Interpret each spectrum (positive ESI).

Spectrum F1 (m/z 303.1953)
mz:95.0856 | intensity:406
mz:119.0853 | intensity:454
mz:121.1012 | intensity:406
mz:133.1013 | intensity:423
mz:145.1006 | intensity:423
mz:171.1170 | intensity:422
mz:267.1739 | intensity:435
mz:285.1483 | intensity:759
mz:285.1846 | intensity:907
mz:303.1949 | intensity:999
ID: Composition C19H27O3+; not identified further. Eluted at 7.3 min.
Fragment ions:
  m/z 95.0856 C7H11+
  m/z 119.0853 C9H11+ (loss of C10H16O3)
  m/z 171.1170 C13H15+ (loss of C6H12O3)
  m/z 267.1739 C19H23O+ (loss of 2 H2O)
  m/z 285.1846 C19H25O2+ (loss of H2O)
  m/z 303.1949 C19H27O3+ (precursor)

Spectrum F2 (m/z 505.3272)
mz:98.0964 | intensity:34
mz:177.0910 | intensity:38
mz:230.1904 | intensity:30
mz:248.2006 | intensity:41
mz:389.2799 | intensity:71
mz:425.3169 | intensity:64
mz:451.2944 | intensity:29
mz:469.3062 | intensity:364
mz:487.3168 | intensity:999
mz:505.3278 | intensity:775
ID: Composition C28H45N2O6+; not identified further. Eluted at 7.3 min.
Fragment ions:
  m/z 248.2006 C16H26NO+
  m/z 389.2799 C23H37N2O3+ (loss of C5H8O3)
  m/z 425.3169 C27H41N2O2+ (loss of CH4O4)
  m/z 469.3062 C28H41N2O4+ (loss of 2 H2O)
  m/z 487.3168 C28H43N2O5+ (loss of H2O)
  m/z 505.3278 C28H45N2O6+ (precursor)

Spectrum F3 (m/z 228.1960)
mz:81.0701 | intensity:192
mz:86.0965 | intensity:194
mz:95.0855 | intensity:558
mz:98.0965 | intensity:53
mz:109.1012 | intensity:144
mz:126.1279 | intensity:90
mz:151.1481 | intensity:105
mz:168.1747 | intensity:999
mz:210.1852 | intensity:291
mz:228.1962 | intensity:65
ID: C13H26NO2+; most likely C13H25NO2 as [M+H]+. No structure assigned. Eluted at 7.3 min.
Fragment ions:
  m/z 81.0701 C6H9+ (loss of C7H17NO2)
  m/z 86.0965 C5H12N+ (loss of C8H14O2)
  m/z 95.0855 C7H11+ (loss of C6H15NO2)
  m/z 98.0965 C6H12N+ (loss of C7H14O2)
  m/z 109.1012 C8H13+ (loss of C5H13NO2)
  m/z 126.1279 C8H16N+ (loss of C5H10O2)
  m/z 151.1481 C11H19+ (loss of C2H7NO2)
  m/z 168.1747 C11H22N+ (loss of C2H4O2)
  m/z 210.1852 C13H24NO+ (loss of H2O)
  m/z 228.1962 C13H26NO2+ (precursor)

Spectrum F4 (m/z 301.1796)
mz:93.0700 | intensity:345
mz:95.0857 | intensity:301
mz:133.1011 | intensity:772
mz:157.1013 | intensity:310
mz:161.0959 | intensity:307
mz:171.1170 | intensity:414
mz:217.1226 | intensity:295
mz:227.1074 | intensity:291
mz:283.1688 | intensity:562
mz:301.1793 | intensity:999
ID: Composition C19H25O3+; not identified further. Eluted at 7.3 min.
Fragment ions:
  m/z 93.0700 C7H9+
  m/z 95.0857 C7H11+
  m/z 157.1013 C12H13+ (loss of C7H12O3)
  m/z 161.0959 C11H13O+ (loss of C8H12O2)
  m/z 171.1170 C13H15+ (loss of C6H10O3)
  m/z 217.1226 C14H17O2+ (loss of C5H8O)
  m/z 227.1074 C15H15O2+ (loss of C4H10O)
  m/z 283.1688 C19H23O2+ (loss of H2O)
  m/z 301.1793 C19H25O3+ (precursor)

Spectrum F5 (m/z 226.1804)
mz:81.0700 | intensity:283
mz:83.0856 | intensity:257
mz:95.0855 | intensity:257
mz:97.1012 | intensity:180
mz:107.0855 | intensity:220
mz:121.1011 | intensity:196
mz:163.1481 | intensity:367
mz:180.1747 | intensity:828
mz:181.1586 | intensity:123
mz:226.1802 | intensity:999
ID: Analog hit: Brassylic acid | O=C(O)CCCCCCCCCCCC(=O)O | [M+H-H2O]+ | delta -0.9840 | +HN -O. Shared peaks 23, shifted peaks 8. That gives C13H24NO2+. Reads as O replaced by NH (such as acid to amide). The formula is firmer than the structure. Eluted at 7.4 min.
Fragment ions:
  m/z 81.0700 C6H9+ (loss of C7H15NO2)
  m/z 83.0856 C6H11+ (loss of C7H13NO2)
  m/z 95.0855 C7H11+ (loss of C6H13NO2)
  m/z 97.1012 C7H13+ (loss of C6H11NO2)
  m/z 107.0855 C8H11+ (loss of C5H13NO2)
  m/z 163.1481 C12H19+ (loss of CH5NO2)
  m/z 180.1747 C12H22N+ (loss of CH2O2)
  m/z 181.1586 C12H21O+ (loss of CH3NO)
  m/z 226.1802 C13H24NO2+ (precursor)

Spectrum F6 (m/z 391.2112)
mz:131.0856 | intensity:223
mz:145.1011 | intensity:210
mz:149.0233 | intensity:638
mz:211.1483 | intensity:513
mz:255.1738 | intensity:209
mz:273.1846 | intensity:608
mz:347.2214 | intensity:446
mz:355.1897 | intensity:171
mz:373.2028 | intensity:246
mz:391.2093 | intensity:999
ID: Composition C22H31O6+; not identified further. Eluted at 7.4 min.
Fragment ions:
  m/z 131.0856 C10H11+
  m/z 149.0233 C8H5O3+
  m/z 211.1483 C16H19+ (loss of C6H12O6)
  m/z 255.1738 C18H23O+ (loss of C4H8O5)
  m/z 273.1846 C18H25O2+ (loss of C4H6O4)
  m/z 347.2214 C21H31O4+ (loss of CO2)
  m/z 355.1897 C22H27O4+ (loss of 2 H2O)
  m/z 391.2093 C22H31O6+ (precursor)

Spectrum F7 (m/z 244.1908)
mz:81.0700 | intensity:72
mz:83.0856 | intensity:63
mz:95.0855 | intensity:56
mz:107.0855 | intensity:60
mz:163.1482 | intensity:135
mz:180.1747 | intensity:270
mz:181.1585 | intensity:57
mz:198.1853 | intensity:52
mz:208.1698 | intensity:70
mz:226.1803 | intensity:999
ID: C13H26NO3+; most likely C13H25NO3 as [M+H]+. No structure assigned. Likely class: Fatty Acyls. Eluted at 7.4 min.
Possible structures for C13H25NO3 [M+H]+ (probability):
  21% 13-amino-13-oxotridecanoic acid, NC(=O)CCCCCCCCCCCC(=O)O (in silico)
  79% not listed
Fragment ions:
  m/z 81.0700 C6H9+ (loss of C7H17NO3)
  m/z 83.0856 C6H11+ (loss of C7H15NO3)
  m/z 95.0855 C7H11+ (loss of C6H15NO3)
  m/z 107.0855 C8H11+ (loss of C5H15NO3)
  m/z 163.1482 C12H19+ (loss of CH7NO3)
  m/z 180.1747 C12H22N+ (loss of CH2O2 + H2O)
  m/z 181.1585 C12H21O+ (loss of CH5NO2)
  m/z 198.1853 C12H24NO+ (loss of CH2O2)
  m/z 208.1698 C13H22NO+ (loss of 2 H2O)
  m/z 226.1803 C13H24NO2+ (loss of H2O)

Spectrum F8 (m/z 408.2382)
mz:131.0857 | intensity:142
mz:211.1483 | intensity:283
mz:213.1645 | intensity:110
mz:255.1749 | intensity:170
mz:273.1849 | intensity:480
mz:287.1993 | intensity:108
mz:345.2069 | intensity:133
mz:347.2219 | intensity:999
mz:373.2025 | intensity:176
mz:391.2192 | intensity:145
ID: C22H34NO6+; most likely C22H30O6 as [M+NH4]+. No structure assigned. Eluted at 7.4 min.
Fragment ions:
  m/z 131.0857 C10H11+
  m/z 211.1483 C16H19+ (loss of C6H15NO6)
  m/z 213.1645 C16H21+ (loss of C6H13NO6)
  m/z 255.1749 C18H23O+ (loss of C4H11NO5)
  m/z 273.1849 C18H25O2+ (loss of C4H9NO4)
  m/z 345.2069 C21H29O4+ (loss of CH5NO2)
  m/z 347.2219 C21H31O4+ (loss of CH3NO2)
  m/z 373.2025 C22H29O5+ (loss of H2O + NH3)

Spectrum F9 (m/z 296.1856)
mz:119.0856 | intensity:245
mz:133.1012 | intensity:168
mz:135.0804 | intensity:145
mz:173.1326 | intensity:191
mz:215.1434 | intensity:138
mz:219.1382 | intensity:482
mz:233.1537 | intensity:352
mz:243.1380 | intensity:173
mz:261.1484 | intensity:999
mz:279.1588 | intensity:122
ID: C16H26NO4+; most likely C16H22O4 as [M+NH4]+. No structure assigned. Eluted at 7.4 min.
Fragment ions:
  m/z 119.0856 C9H11+ (loss of C7H15NO4)
  m/z 135.0804 C9H11O+ (loss of C7H15NO3)
  m/z 173.1326 C13H17+ (loss of C3H9NO4)
  m/z 215.1434 C15H19O+ (loss of CH7NO3)
  m/z 219.1382 C14H19O2+ (loss of C2H7NO2)
  m/z 233.1537 C15H21O2+ (loss of CH5NO2)
  m/z 243.1380 C16H19O2+ (loss of 2 H2O + NH3)
  m/z 261.1484 C16H21O3+ (loss of H2O + NH3)
  m/z 279.1588 C16H23O4+ (loss of NH3)

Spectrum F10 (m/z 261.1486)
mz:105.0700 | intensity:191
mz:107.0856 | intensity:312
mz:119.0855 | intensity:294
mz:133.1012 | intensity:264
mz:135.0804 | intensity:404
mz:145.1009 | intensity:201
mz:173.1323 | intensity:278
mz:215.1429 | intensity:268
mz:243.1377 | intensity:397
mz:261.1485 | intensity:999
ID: Composition C16H21O3+; not identified further. May be an in-source fragment of F9. Eluted at 7.4 min.
Fragment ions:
  m/z 105.0700 C8H9+ (loss of C8H12O3)
  m/z 107.0856 C8H11+ (loss of C8H10O3)
  m/z 119.0855 C9H11+ (loss of C7H10O3)
  m/z 135.0804 C9H11O+ (loss of C7H10O2)
  m/z 173.1323 C13H17+ (loss of C3H4O3)
  m/z 215.1429 C15H19O+ (loss of CH2O2)
  m/z 243.1377 C16H19O2+ (loss of H2O)
  m/z 261.1485 C16H21O3+ (precursor)

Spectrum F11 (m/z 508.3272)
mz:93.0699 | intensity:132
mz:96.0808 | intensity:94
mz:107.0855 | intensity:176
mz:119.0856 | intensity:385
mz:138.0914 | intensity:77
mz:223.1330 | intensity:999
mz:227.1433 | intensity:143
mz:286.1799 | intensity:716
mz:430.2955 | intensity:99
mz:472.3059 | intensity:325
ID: C28H46NO7+; most likely C28H45NO7 as [M+H]+. No structure assigned. Eluted at 7.5 min.
Fragment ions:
  m/z 93.0699 C7H9+
  m/z 96.0808 C6H10N+
  m/z 107.0855 C8H11+
  m/z 119.0856 C9H11+
  m/z 138.0914 C8H12NO+
  m/z 223.1330 C13H19O3+
  m/z 227.1433 C16H19O+
  m/z 286.1799 C18H24NO2+
  m/z 430.2955 C26H40NO4+ (loss of C2H6O3)
  m/z 472.3059 C28H42NO5+ (loss of 2 H2O)

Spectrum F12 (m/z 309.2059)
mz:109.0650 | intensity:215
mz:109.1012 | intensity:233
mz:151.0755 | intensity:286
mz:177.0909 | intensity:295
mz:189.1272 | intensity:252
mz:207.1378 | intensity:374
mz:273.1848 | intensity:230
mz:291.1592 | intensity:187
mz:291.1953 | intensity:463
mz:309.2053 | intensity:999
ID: Formula only (level 4): C18H28O4, [M+H]+. Eluted at 7.5 min.
Fragment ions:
  m/z 109.0650 C7H9O+
  m/z 109.1012 C8H13+
  m/z 151.0755 C9H11O2+ (loss of C9H18O2)
  m/z 177.0909 C11H13O2+ (loss of C7H16O2)
  m/z 189.1272 C13H17O+ (loss of C5H12O3)
  m/z 207.1378 C13H19O2+ (loss of C5H10O2)
  m/z 273.1848 C18H25O2+ (loss of 2 H2O)
  m/z 291.1953 C18H27O3+ (loss of H2O)
  m/z 309.2053 C18H29O4+ (precursor)

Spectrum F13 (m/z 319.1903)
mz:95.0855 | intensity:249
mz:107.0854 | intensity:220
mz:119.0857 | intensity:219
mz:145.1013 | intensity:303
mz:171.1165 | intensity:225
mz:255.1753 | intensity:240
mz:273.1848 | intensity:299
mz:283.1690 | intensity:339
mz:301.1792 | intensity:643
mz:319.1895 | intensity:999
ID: Composition C19H27O4+; not identified further. Eluted at 7.6 min.
Fragment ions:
  m/z 95.0855 C7H11+
  m/z 107.0854 C8H11+
  m/z 119.0857 C9H11+
  m/z 171.1165 C13H15+ (loss of C6H12O4)
  m/z 255.1753 C18H23O+ (loss of CH2O2 + H2O)
  m/z 273.1848 C18H25O2+ (loss of CH2O2)
  m/z 283.1690 C19H23O2+ (loss of 2 H2O)
  m/z 301.1792 C19H25O3+ (loss of H2O)
  m/z 319.1895 C19H27O4+ (precursor)

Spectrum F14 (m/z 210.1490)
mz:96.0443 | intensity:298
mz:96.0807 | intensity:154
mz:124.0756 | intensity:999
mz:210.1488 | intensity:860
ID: Composition C12H20NO2+; not identified further. Eluted at 7.6 min.
Fragment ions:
  m/z 96.0443 C5H6NO+ (loss of C7H14O)
  m/z 96.0807 C6H10N+ (loss of C6H10O2)
  m/z 124.0756 C7H10NO+ (loss of C5H10O)
  m/z 210.1488 C12H20NO2+ (precursor)

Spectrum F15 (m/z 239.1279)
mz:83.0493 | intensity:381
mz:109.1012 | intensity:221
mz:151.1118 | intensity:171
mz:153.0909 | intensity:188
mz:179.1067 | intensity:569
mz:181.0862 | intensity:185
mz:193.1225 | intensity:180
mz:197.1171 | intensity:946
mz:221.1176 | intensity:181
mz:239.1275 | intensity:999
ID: C13H19O4+; most likely C13H18O4 as [M+H]+. No structure assigned. Eluted at 7.6 min.
Fragment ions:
  m/z 83.0493 C5H7O+ (loss of C8H12O3)
  m/z 109.1012 C8H13+ (loss of C5H6O4)
  m/z 151.1118 C10H15O+ (loss of C3H4O3)
  m/z 153.0909 C9H13O2+ (loss of C4H6O2)
  m/z 179.1067 C11H15O2+ (loss of C2H4O2)
  m/z 181.0862 C10H13O3+ (loss of C3H6O)
  m/z 193.1225 C12H17O2+ (loss of CH2O2)
  m/z 197.1171 C11H17O3+ (loss of C2H2O)
  m/z 221.1176 C13H17O3+ (loss of H2O)
  m/z 239.1275 C13H19O4+ (precursor)

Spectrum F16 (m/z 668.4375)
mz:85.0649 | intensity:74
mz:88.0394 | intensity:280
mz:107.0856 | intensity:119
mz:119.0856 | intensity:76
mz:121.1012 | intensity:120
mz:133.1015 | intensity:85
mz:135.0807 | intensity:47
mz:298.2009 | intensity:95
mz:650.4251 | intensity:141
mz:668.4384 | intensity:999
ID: Composition C36H62NO10+; not identified further. Eluted at 7.6 min.
Fragment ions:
  m/z 85.0649 C5H9O+
  m/z 88.0394 C3H6NO2+
  m/z 107.0856 C8H11+
  m/z 119.0856 C9H11+
  m/z 135.0807 C9H11O+
  m/z 298.2009 C16H28NO4+
  m/z 650.4251 C36H60NO9+ (loss of H2O)
  m/z 668.4384 C36H62NO10+ (precursor)

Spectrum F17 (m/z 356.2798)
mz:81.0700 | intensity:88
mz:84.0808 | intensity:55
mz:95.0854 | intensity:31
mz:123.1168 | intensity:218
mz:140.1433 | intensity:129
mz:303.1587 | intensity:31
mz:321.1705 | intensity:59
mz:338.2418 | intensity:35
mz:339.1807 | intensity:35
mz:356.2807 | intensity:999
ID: C20H38NO4+; most likely C20H37NO4 as [M+H]+. No structure assigned. Eluted at 7.6 min.
Fragment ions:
  m/z 81.0700 C6H9+
  m/z 84.0808 C5H10N+
  m/z 95.0854 C7H11+
  m/z 123.1168 C9H15+
  m/z 140.1433 C9H18N+
  m/z 356.2807 C20H38NO4+ (precursor)

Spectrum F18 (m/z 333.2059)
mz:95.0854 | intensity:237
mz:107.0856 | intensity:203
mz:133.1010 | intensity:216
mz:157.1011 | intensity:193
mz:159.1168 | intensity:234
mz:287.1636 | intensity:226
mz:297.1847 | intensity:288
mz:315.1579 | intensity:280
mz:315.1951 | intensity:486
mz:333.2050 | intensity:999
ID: Composition C20H29O4+; not identified further. Eluted at 7.6 min.
Fragment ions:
  m/z 95.0854 C7H11+
  m/z 107.0856 C8H11+
  m/z 157.1011 C12H13+ (loss of C8H16O4)
  m/z 287.1636 C18H23O3+ (loss of C2H6O)
  m/z 297.1847 C20H25O2+ (loss of 2 H2O)
  m/z 315.1951 C20H27O3+ (loss of H2O)
  m/z 333.2050 C20H29O4+ (precursor)

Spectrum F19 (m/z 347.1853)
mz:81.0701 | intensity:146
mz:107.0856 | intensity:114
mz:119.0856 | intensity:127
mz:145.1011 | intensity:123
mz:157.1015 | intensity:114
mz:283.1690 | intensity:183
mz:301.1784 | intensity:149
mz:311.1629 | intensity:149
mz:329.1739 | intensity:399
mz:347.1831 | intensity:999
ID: Unassigned. Eluted at 7.7 min.

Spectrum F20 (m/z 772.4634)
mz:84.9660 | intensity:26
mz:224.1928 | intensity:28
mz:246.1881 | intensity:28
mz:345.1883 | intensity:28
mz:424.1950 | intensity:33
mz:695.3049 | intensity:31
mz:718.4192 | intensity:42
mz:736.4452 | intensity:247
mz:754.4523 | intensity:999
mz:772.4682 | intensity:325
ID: Unassigned. Eluted at 7.7 min.

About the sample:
Source given for the study: environmental samples
Mass spectrometer: Q Exactive
Extract: solid phase extraction (PPL), methanol
Method: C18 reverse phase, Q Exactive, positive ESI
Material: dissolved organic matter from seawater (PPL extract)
Project: Lab ETNP 2017 and 2018
